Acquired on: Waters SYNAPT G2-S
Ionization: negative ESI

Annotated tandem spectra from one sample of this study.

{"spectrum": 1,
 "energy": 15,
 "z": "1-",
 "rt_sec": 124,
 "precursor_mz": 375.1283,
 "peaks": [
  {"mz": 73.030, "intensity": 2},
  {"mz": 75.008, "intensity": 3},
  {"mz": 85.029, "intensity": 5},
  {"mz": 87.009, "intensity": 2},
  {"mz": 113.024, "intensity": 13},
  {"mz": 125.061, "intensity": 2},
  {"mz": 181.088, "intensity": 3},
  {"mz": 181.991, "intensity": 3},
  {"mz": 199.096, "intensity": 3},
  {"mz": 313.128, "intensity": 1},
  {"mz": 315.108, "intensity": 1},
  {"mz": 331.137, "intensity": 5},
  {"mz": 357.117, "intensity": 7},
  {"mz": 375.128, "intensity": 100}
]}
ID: The ion is C16H23O10-. (p = 1.00).
Annotated peaks: m/z 375.128 C16H23O10- precursor | m/z 357.117 C16H21O9- loss of H2O | m/z 315.108 C14H19O8- loss of C2H4O2 | m/z 313.128 C15H21O7- loss of CH2O3 | m/z 199.096 C10H15O4- loss of C6H8O6 | m/z 181.088 C10H13O3- loss of C6H10O7 | m/z 125.061 C7H9O2- | m/z 113.024 C5H5O3- | m/z 87.009 C3H3O3- | m/z 85.029 C4H5O2- | m/z 75.008 C2H3O3- | m/z 73.030 C3H5O2-

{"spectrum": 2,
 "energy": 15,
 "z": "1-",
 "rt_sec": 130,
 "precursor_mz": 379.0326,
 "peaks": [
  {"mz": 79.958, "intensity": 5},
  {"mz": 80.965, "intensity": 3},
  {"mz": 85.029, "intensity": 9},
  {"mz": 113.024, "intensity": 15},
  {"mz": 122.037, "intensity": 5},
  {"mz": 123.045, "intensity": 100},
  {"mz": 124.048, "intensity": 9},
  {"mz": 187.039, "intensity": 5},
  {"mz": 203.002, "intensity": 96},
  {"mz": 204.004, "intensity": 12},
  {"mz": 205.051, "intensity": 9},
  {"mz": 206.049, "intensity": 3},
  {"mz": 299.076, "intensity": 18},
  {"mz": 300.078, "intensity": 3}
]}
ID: C13H15O11S-; most likely C13H16O11S as [M-H]-. No structure assigned. (p = 0.97).
Annotated peaks: m/z 299.076 C13H15O8- loss of SO3 | m/z 205.051 C11H9O4- loss of C2H6O7S | m/z 203.002 C7H7O5S- loss of C6H8O6 | m/z 187.039 C11H7O3- loss of C2H8O8S | m/z 123.045 C7H7O2- | m/z 113.024 C5H5O3- | m/z 85.029 C4H5O2-

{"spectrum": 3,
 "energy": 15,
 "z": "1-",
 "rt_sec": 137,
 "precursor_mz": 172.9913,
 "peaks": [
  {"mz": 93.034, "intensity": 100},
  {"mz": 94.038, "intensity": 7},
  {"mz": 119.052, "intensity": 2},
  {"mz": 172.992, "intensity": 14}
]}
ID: The ion is C6H5O4S-. Class: Organic sulfuric acids and derivatives. (p = 1.00).
Annotated peaks: m/z 172.992 C6H5O4S- precursor | m/z 93.034 C6H5O- loss of SO3

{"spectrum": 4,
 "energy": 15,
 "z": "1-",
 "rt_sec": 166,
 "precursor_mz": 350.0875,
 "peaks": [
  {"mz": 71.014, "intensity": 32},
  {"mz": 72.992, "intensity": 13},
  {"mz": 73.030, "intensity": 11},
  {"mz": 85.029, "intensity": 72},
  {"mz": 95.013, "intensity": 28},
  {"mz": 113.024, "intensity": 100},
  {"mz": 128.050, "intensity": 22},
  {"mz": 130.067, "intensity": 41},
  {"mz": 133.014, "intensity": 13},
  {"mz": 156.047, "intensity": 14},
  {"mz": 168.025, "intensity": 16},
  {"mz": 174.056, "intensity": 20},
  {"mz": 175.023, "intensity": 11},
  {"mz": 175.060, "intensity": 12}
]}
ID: C16H16NO8-; most likely C16H17NO8 as [M-H]-. No structure assigned. (p = 0.93).
Annotated peaks: m/z 174.056 C10H8NO2- loss of C6H8O6 | m/z 156.047 C10H6NO- loss of C6H10O7 | m/z 133.014 C4H5O5- | m/z 130.067 C9H8N- | m/z 128.050 C9H6N- | m/z 113.024 C5H5O3- | m/z 95.013 C5H3O2- | m/z 85.029 C4H5O2- | m/z 73.030 C3H5O2- | m/z 72.992 C2HO3- | m/z 71.014 C3H3O2-
Ranked candidates for C16H17NO8 [M-H]-: Indolylacetylglucuronide, O=C(Cc1c[nH]c2ccccc12)OC1OC(C(=O)O)C(O)C(O)C1O (0.13) | not listed (0.87)

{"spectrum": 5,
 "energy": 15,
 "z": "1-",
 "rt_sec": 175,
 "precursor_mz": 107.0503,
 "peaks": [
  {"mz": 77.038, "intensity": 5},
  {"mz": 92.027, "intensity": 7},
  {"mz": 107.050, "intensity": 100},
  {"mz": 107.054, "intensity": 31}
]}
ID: The ion is C7H7O-. (p = 0.99)

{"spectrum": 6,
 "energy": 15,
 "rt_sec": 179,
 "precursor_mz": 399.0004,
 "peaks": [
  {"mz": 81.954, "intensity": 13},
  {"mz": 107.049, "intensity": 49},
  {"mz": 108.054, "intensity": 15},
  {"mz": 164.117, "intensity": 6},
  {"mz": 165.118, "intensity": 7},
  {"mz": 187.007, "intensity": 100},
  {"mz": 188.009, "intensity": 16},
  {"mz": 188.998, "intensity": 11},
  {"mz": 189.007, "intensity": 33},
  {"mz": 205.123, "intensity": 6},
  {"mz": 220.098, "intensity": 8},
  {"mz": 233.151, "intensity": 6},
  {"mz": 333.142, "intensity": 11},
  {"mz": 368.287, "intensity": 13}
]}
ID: Unknown.

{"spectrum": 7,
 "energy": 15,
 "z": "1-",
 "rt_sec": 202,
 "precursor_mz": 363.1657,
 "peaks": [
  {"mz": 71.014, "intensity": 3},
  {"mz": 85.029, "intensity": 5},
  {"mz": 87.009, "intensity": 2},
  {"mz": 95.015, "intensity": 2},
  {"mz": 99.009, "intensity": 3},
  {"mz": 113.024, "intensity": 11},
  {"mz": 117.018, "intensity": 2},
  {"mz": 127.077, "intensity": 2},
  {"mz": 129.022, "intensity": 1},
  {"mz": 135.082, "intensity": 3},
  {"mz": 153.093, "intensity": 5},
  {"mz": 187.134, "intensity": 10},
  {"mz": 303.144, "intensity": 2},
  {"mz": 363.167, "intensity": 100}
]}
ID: The ion is C16H27O9-. (p = 1.00).
Annotated peaks: m/z 363.167 C16H27O9- precursor | m/z 303.144 C14H23O7- loss of C2H4O2 | m/z 187.134 C10H19O3- loss of C6H8O6 | m/z 153.093 C9H13O2- | m/z 135.082 C9H11O- | m/z 127.077 C7H11O2- | m/z 113.024 C5H5O3- | m/z 99.009 C4H3O3- | m/z 95.015 C5H3O2- | m/z 87.009 C3H3O3- | m/z 85.029 C4H5O2- | m/z 71.014 C3H3O2-

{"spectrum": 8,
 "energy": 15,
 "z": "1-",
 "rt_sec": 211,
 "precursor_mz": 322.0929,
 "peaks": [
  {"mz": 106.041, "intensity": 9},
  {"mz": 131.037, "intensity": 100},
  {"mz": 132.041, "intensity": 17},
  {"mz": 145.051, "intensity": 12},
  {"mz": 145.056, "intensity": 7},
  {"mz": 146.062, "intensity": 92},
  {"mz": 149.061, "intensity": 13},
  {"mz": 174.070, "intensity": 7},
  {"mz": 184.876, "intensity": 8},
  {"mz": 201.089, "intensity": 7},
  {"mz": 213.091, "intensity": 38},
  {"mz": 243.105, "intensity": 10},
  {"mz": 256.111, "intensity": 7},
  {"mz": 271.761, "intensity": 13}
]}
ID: C15H16NO7-; most likely C15H17NO7 as [M-H]-. No structure assigned. (p = 0.92).
Annotated peaks: m/z 213.091 C14H13O2- loss of CH3NO5 | m/z 149.061 C9H9O2- loss of C6H7NO5 | m/z 146.062 C9H8NO- loss of C6H8O6 | m/z 145.051 C6H9O4- loss of C9H7NO3

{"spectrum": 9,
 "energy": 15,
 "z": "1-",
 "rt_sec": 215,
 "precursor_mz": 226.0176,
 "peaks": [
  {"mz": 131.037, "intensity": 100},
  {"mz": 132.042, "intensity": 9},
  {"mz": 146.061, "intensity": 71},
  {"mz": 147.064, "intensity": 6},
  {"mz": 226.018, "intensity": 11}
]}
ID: Best ion formula, uncertain: C9H8NO4S-. (p = 0.87).
Annotated peaks: m/z 226.018 C9H8NO4S- precursor | m/z 146.061 C9H8NO- loss of SO3

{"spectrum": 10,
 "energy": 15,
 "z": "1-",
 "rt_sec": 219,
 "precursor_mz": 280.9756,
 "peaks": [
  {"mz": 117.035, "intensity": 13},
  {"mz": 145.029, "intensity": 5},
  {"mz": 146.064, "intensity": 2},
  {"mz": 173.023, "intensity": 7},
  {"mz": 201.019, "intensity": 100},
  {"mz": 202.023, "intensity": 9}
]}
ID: C11H5O7S-; most likely C11H6O7S as [M-H]-. No structure assigned. Class: Coumarins and derivatives. (p = 0.99).
Annotated peaks: m/z 145.029 C9H5O2- loss of C2O5S | m/z 117.035 C8H5O- loss of C3O6S
Ranked candidates for C11H6O7S [M-H]-: Bergaptol sulfate, O=c1ccc2c(OS(=O)(=O)O)c3ccoc3cc2o1 (0.22) | (7-oxofuro[3,2-g]chromen-9-yl) hydrogen sulfate, O=c1ccc2cc3ccoc3c(OS(=O)(=O)O)c2o1 (in silico) (0.04) | not listed (0.74)

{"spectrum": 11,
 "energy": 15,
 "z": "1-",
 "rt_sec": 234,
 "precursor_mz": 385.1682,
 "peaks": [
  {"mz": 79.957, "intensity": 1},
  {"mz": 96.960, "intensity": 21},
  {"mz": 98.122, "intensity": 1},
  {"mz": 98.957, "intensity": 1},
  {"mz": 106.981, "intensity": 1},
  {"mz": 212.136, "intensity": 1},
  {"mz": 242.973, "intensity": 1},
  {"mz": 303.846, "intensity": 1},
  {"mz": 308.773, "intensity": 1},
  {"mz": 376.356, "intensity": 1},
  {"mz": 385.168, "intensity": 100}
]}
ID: The ion is C19H29O6S-. Class: Steroids and steroid derivatives. (p = 0.98).
Annotated peaks: m/z 385.168 C19H29O6S- precursor | m/z 96.960 HO4S-

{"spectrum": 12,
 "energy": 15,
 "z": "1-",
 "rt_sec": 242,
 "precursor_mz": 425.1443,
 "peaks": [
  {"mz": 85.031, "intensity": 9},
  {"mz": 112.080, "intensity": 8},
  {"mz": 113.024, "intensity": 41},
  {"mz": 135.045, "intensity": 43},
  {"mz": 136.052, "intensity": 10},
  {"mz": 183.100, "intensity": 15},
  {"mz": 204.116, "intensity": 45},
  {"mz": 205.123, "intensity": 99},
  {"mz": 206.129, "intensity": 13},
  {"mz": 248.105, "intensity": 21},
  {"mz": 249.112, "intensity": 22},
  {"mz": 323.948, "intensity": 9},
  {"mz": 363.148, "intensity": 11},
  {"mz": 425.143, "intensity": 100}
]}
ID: C20H25O10-; most likely C20H26O10 as [M-H]-. No structure assigned. (p = 0.91).
Annotated peaks: m/z 425.143 C20H25O10- precursor | m/z 363.148 C19H23O7- loss of CH2O3 | m/z 249.112 C14H17O4- loss of C6H8O6 | m/z 205.123 C13H17O2- | m/z 135.045 C8H7O2- | m/z 113.024 C5H5O3-
Ranked candidates for C20H26O10 [M-H]-: delta-CEHC glucuronide, Cc1cc(OC2OC(C(=O)O)C(O)C(O)C2O)cc2c1OC(C)(CCC(=O)O)CC2 (0.43) | CC(=CCC(=O)O)CCc1cc(O)c(C)cc1OC1OC(C(=O)O)C(O)C(O)C1O (in silico) (0.04) | not listed (0.53)

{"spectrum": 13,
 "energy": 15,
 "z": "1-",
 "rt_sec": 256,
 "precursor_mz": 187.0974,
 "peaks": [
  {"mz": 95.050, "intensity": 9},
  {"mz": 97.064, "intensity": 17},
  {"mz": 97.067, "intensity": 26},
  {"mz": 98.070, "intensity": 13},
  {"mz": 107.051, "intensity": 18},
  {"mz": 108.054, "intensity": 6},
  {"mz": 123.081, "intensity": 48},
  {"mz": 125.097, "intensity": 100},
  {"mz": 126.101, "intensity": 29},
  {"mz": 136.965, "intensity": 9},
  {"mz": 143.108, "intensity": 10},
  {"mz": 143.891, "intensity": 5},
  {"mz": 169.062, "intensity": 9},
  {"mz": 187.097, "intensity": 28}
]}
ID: C9H15O4-; most likely C9H16O4 as [M-H]-. No structure assigned. Class: Fatty Acyls. (p = 0.96).
Annotated peaks: m/z 187.097 C9H15O4- precursor | m/z 143.108 C8H15O2- loss of CO2 | m/z 125.097 C8H13O- loss of CH2O3 | m/z 123.081 C8H11O- loss of CH2O2 + H2O | m/z 107.051 C7H7O- loss of C2H8O3 | m/z 97.067 C6H9O- loss of C3H6O3 | m/z 95.050 C6H7O- loss of C3H8O3
Ranked candidates for C9H16O4 [M-H]-: Azelaic acid, O=C(O)CCCCCCCC(=O)O (0.44) | not listed (0.56)

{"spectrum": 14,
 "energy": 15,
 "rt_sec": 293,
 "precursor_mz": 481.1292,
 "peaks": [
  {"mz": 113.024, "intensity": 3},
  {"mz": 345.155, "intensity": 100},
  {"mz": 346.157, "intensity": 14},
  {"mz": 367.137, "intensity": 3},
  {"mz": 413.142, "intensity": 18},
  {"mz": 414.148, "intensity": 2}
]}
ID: Not annotated.

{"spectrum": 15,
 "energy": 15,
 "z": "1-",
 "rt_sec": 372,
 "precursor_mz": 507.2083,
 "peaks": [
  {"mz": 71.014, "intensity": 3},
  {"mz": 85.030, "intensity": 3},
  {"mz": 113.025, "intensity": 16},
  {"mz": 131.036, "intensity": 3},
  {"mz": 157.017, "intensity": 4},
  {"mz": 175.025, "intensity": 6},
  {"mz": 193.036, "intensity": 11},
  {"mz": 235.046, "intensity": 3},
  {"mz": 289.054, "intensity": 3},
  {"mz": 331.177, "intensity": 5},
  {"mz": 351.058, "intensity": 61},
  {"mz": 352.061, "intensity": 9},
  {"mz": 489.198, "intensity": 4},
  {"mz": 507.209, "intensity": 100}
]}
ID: C22H35O13-; most likely C22H36O13 as [M-H]-. No structure assigned. (p = 0.95).
Annotated peaks: m/z 507.209 C22H35O13- precursor | m/z 489.198 C22H33O12- loss of H2O | m/z 351.058 C12H15O12- loss of C10H20O | m/z 331.177 C16H27O7- loss of C6H8O6 | m/z 235.046 C8H11O8- | m/z 193.036 C6H9O7- | m/z 175.025 C6H7O6- | m/z 131.036 C5H7O4- | m/z 113.025 C5H5O3- | m/z 85.030 C4H5O2- | m/z 71.014 C3H3O2-

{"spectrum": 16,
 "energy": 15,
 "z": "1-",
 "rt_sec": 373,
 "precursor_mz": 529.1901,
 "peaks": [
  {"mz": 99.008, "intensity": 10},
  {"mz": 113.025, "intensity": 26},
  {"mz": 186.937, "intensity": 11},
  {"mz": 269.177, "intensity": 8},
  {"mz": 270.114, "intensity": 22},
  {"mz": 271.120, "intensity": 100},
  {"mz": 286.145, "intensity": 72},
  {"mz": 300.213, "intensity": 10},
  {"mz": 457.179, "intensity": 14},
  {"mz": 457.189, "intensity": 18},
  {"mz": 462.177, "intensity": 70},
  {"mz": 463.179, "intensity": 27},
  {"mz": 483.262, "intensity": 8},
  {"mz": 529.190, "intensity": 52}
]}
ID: C22H34NaO13-; most likely C22H36O13 as [M+Na-2H]-. No structure assigned. Another ion of the same compound would help confirm this. (p = 0.91).
Annotated peaks: m/z 529.190 C22H34NaO13- precursor | m/z 271.120 C13H19O6- | m/z 269.177 C15H25O4- | m/z 113.025 C5H5O3- | m/z 99.008 C4H3O3-

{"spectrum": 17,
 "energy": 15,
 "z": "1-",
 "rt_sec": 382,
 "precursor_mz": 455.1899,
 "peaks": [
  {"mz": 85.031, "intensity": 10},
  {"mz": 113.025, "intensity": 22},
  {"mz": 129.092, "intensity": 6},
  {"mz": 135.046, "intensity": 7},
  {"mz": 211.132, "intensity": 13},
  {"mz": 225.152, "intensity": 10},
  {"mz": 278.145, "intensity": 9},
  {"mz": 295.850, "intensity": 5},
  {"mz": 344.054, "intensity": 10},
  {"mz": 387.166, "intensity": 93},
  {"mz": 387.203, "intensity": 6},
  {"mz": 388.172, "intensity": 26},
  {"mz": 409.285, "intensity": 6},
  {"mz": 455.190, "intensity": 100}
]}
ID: The ion is C20H32NaO10-. Another ion of the same compound would help confirm this. (p = 0.93).
Annotated peaks: m/z 455.190 C20H32NaO10- precursor | m/z 225.152 C13H21O3- | m/z 211.132 C10H20NaO3- | m/z 135.046 C8H7O2- | m/z 129.092 C7H13O2- | m/z 113.025 C5H5O3- | m/z 85.031 C4H5O2-

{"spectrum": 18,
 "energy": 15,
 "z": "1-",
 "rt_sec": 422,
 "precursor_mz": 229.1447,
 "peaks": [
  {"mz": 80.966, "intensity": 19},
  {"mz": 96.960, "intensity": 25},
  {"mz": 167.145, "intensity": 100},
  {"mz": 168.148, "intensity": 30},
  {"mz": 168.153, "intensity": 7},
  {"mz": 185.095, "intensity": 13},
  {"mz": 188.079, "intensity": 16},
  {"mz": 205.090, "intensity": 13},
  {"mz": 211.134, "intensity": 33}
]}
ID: C12H21O4-; most likely C12H22O4 as [M-H]-. No structure assigned. Class: Fatty Acyls. (p = 0.98).
Annotated peaks: m/z 211.134 C12H19O3- loss of H2O | m/z 167.145 C11H19O- loss of CH2O3
Ranked candidates for C12H22O4 [M-H]-: Dodecanedioic acid, O=C(O)CCCCCCCCCCC(=O)O (0.29) | not listed (0.71)
